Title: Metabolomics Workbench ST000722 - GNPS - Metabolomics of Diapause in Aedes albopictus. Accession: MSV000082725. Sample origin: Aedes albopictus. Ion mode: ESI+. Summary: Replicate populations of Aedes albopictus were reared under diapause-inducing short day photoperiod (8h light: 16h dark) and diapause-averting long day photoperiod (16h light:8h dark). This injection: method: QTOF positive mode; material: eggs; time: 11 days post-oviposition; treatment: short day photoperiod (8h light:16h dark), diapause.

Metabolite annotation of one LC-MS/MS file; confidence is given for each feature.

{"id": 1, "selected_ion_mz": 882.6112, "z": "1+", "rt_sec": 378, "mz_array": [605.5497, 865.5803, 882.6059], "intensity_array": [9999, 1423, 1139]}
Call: Likely formula C45H85O13P ([M+NH4]+, ion C45H89NO13P+). Likely class: Glycerophospholipids.
Peak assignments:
  605.5497 C39H73O4+
  865.5803 C45H86O13P+ (NH3 lost)
  882.6059 precursor

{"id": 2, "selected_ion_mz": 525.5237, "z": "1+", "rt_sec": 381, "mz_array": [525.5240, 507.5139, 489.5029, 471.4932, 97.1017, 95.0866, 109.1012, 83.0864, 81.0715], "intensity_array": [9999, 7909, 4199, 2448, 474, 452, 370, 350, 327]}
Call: Likely formula C34H68O3 ([M+H]+, ion C34H69O3+).
Peak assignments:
  97.1017 C7H13+
  109.1012 C8H13+
  471.4932 C34H63+ (3 H2O lost)
  489.5029 C34H65O+ (2 H2O lost)
  507.5139 C34H67O2+ (H2O lost)
  525.5240 precursor

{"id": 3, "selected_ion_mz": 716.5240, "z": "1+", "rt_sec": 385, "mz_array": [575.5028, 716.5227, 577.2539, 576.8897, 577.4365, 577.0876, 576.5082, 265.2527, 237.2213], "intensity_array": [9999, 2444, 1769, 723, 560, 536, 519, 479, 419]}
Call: [M+H]+ of PE 34:2, C39H74NO8P (rule-based lipid annotation).
Peak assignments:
  237.2213 C16H29O+
  265.2527 C18H33O+
  575.5028 C37H67O4+
  716.5227 precursor

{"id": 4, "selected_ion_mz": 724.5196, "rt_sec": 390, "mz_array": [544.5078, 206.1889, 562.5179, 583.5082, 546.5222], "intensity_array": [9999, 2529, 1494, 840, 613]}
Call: Unknown.

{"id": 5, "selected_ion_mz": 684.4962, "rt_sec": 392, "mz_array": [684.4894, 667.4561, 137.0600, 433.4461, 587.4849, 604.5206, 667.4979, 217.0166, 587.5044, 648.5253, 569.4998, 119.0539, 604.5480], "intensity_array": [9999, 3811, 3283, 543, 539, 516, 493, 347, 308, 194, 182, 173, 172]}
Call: Unassigned.
